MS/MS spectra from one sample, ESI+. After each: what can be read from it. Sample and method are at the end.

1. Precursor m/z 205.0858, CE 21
149.023,100 C8H5O3+ (loss of C4H8)|57.070,36 C4H9+ (loss of C8H4O3)|96.998,22
Annotation: The ion is C12H13O3+. Estimated probability 1.00. It comes off at 25.0 min.
Ranked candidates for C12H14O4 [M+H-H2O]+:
- Monobutyl phthalate, CCCCOC(=O)c1ccccc1C(=O)O, p=0.30
- something else, p=0.70

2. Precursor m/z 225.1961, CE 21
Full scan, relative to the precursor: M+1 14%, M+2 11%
225.196,100 C13H25N2O+ (precursor)|100.112,8 C6H14N+ (loss of C7H11NO)|102.128,3 C6H16N+ (loss of C7H9NO)|61.979,3|
50.942,2|131.876,2
Annotation: The ion is C13H25N2O+. Estimated probability 0.96. It comes off at 25.2 min.
Ranked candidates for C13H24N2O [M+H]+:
- Dicyclohexylurea, O=C(NC1CCCCC1)NC1CCCCC1, p=0.36
- something else, p=0.64

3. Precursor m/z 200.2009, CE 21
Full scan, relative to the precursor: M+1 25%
200.201,100 C12H26NO+ (precursor)|140.143,31 C9H18N+ (loss of C3H8O)|74.096,5 C4H12N+ (loss of C8H14O)|81.012,3|
166.912,3|55.989,2|106.930,2
Annotation: The ion is C12H26NO+. Estimated probability 0.97. It comes off at 25.8 min.

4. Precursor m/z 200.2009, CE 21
200.201,100 C12H26NO+ (precursor)|140.143,31 C9H18N+ (loss of C3H8O)|75.100,3|178.077,3|
134.828,2|119.931,2|142.983,2|102.852,2
Annotation: Ion C12H26NO+, likely [M+H]+ of C12H25NO; structure open. Estimated probability 0.96. It comes off at 25.9 min.

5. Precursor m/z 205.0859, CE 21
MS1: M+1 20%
149.024,100 C8H5O3+ (loss of C4H8)|57.070,22 C4H9+ (loss of C8H4O3)|56.914,21|119.049,18 C8H7O+ (loss of C4H6O2)|
138.166,18|166.156,17|134.988,16|154.001,16|
149.030,15
Annotation: The ion is C12H13O3+. Estimated probability 0.97. It comes off at 26.1 min.
Ranked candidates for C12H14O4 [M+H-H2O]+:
- Diethyl phthalate, CCOC(=O)c1ccccc1C(=O)OCC, p=0.30
- Monobutyl phthalate, CCCCOC(=O)c1ccccc1C(=O)O, p=0.12
- something else, p=0.58

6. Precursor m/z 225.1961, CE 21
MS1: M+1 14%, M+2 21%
225.196,100 C13H25N2O+ (precursor)|100.112,5 C6H14N+ (loss of C7H11NO)|102.128,4 C6H16N+ (loss of C7H9NO)|71.926,2|
219.963,2
Annotation: The ion is C13H25N2O+. Estimated probability 0.92. It comes off at 26.2 min.
Ranked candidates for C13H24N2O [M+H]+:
- Dicyclohexylurea, O=C(NC1CCCCC1)NC1CCCCC1, p=0.36
- something else, p=0.64

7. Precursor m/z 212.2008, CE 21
212.201,100 C13H26NO+ (precursor)|140.143,23 C9H18N+ (loss of C4H8O)|154.159,5 C10H20N+ (loss of C3H6O)|152.143,5 C10H18N+ (loss of C3H8O)|
103.852,5|122.901,4|49.000,4
Annotation: The ion is C13H26NO+. Estimated probability 0.98. It comes off at 26.2 min.

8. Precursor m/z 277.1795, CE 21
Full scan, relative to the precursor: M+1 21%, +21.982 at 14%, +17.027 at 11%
277.180,100 C17H25O3+ (precursor)|235.169,6 C15H23O2+ (loss of C2H2O)|221.117,5 C13H17O3+ (loss of C4H8)|252.982,4
Annotation: The ion is C17H25O3+. Estimated probability 0.92. It comes off at 26.2 min.

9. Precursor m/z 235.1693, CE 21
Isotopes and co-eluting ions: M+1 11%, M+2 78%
235.169,100 C15H23O2+ (precursor)|179.107,2 C11H15O2+ (loss of C4H8)|57.070,1 C4H9+ (loss of C11H14O2)|71.065,1|
98.999,1|182.095,1
Annotation: The ion is C15H23O2+. Estimated probability 0.93. It comes off at 26.3 min.
Ranked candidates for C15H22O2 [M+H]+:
- 3,5-Di-tert-butylsalicylaldehyde, CC(C)(C)c1cc(C=O)c(O)c(C(C)(C)C)c1, p=0.23
- 3,5-Ditert-butyl-4-hydroxybenzaldehyde, CC(C)(C)c1cc(C=O)cc(C(C)(C)C)c1O, p=0.07
- butan-2-yl 4-tert-butylbenzoate, CCC(C)OC(=O)c1ccc(C(C)(C)C)cc1, p=0.03
- something else, p=0.67

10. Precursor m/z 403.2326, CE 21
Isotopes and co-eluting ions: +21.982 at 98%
203.085,100 C16H11+|251.936,22|267.160,21 C15H23O4+ (loss of C5H12O4)|362.800,19|
280.932,18
Annotation: The ion is C20H35O8+. Estimated probability 0.92. It comes off at 26.3 min.

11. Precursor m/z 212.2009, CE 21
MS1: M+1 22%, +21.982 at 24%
212.201,100 C13H26NO+ (precursor)|140.144,26 C9H18N+ (loss of C4H8O)|152.144,6 C10H18N+ (loss of C3H8O)|154.159,4 C10H20N+ (loss of C3H6O)|
170.155,4 C10H20NO+ (loss of C3H6)|86.097,3 C5H12N+ (loss of C8H14O)|120.975,3|103.056,2|
112.026,2
Annotation: The ion is C13H26NO+. Estimated probability 0.98. It comes off at 26.4 min.

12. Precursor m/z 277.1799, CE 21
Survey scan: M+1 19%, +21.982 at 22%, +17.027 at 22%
277.180,100 C17H25O3+ (precursor)|221.118,9 C13H17O3+ (loss of C4H8)|235.169,5 C15H23O2+ (loss of C2H2O)|65.888,3|
166.944,3|53.043,3
Annotation: The ion is C17H25O3+. Estimated probability 0.98. It comes off at 26.4 min.

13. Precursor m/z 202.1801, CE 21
184.170,100 C11H22NO+ (loss of H2O)|202.180,46 C11H24NO2+ (precursor)|170.154,32 C10H20NO+ (loss of CH4O)|166.063,10|
121.908,8|200.064,7|177.117,7|117.005,7
Annotation: The ion is C11H24NO2+. Estimated probability 1.00. It comes off at 26.4 min.

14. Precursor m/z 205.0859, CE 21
149.023,100 C8H5O3+ (loss of C4H8)|84.960,14|201.191,12|115.934,11
Annotation: The ion is C12H13O3+. Estimated probability 0.98. It comes off at 26.4 min.
Ranked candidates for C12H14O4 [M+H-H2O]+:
- Monobutyl phthalate, CCCCOC(=O)c1ccccc1C(=O)O, p=0.10
- something else, p=0.90

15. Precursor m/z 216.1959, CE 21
198.185,100 C12H24NO+ (loss of H2O)|216.195,68 C12H26NO2+ (precursor)|184.170,63 C11H22NO+ (loss of CH4O)|173.081,14|
140.143,11 C9H18N+ (loss of C3H8O2)|111.044,11|125.146,10|213.041,10|
73.023,9
Annotation: Ion C12H26NO2+, likely [M+H]+ of C12H25NO2; structure open. Estimated probability 0.88. It comes off at 26.4 min.

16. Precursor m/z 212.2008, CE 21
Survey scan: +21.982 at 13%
212.201,100 C13H26NO+ (precursor)|140.143,19 C9H18N+ (loss of C4H8O)|112.112,5 C7H14N+ (loss of C6H12O)|152.144,5 C10H18N+ (loss of C3H8O)|
154.159,5 C10H20N+ (loss of C3H6O)|83.086,3 C6H11+ (loss of C7H15NO)|146.841,2|126.128,2 C8H16N+ (loss of C5H10O)|
103.062,2|56.895,2
Annotation: The ion is C13H26NO+. Estimated probability 0.99. It comes off at 26.5 min.

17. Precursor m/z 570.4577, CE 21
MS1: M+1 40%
570.458,100 C29H64NO9+ (precursor)|133.086,53 C6H13O3+|89.060,42 C4H9O2+|371.226,27 C16H35O9+ (loss of C13H29N)|
177.112,24 C8H17O4+|370.029,18|386.064,18|110.099,17|
282.206,15 C16H28NO3+
Annotation: The ion is C29H64NO9+. Likely class: Organooxygen compounds. Estimated probability 0.97. It comes off at 26.5 min.

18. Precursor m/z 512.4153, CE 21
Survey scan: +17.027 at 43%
512.414,100 C26H58NO8+ (precursor)|327.202,27 C14H31O8+ (loss of C12H27N)|133.086,26 C6H13O3+|89.060,25 C4H9O2+|
177.113,18 C8H17O4+|282.192,15|86.102,13|279.263,13
Annotation: Ion C26H58NO8+, likely [M+NH4]+ of C26H54O8; structure open. Likely class: Organooxygen compounds. Estimated probability 0.91. It comes off at 26.5 min.
Ranked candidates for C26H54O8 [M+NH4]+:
- Dodecylheptaglycol, CCCCCCCCCCCCOCCOCCOCCOCCOCCOCCOCCO, p=0.28
- CCCCCCCCCCC(C)OCCOCCOCCOCCOCCOCCOCCO (in silico), p=0.05
- something else, p=0.67

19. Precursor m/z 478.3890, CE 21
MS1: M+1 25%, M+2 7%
88.112,100 C5H14N+|203.086,16|478.389,8 C29H52NO4+ (precursor)|105.070,4 C8H9+|
231.009,3|364.277,3|88.891,3|71.085,3|
121.091,3|225.880,3|474.774,3
Annotation: The ion is C29H52NO4+. Estimated probability 0.96. It comes off at 26.6 min.

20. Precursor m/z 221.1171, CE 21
221.117,100 C13H17O3+ (precursor)|165.055,7 C9H9O3+ (loss of C4H8)|90.977,5|161.096,3 C11H13O+ (loss of C2H4O2)|
100.870,3|79.082,2
Annotation: The ion is C13H17O3+. Estimated probability 0.90. It comes off at 26.6 min.

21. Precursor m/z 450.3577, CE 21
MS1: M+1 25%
60.081,100 C3H10N+|450.356,12 C27H48NO4+ (precursor)|391.284,6 C24H39O4+ (loss of C3H9N)|149.023,4
Annotation: The ion is C27H48NO4+. Estimated probability 0.97. It comes off at 26.6 min.

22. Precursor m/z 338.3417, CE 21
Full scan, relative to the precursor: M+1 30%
338.342,100 C22H44NO+ (precursor)|256.264,6 C16H34NO+ (loss of C6H10)|303.304,2 C22H39+ (loss of H2O + NH3)|321.314,2 C22H41O+ (loss of NH3)|
103.943,1|309.076,1|97.101,1 C7H13+|109.101,1 C8H13+|
257.991,1|50.993,1|76.962,1|309.014,1
Annotation: The ion is C22H44NO+. Estimated probability 0.92. It comes off at 26.7 min.
Ranked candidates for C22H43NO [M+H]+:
- N-cyclohexylhexadecanamide, CCCCCCCCCCCCCCCC(=O)NC1CCCCC1, p=0.12
- something else, p=0.88

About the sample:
Organism: Homo sapiens; human cytomegalovirus
Acquired on: Thermo Orbitrap Exploris 240
Strain: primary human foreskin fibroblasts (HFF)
Material: cultured primary fibroblast cells
Method: positive mode, reversed phase C18
Treatment: HCMV infection with vehicle (water)
Time: 72 hours post infection
This injection: sample source: Primary human fibroblast cells (HFF)
Data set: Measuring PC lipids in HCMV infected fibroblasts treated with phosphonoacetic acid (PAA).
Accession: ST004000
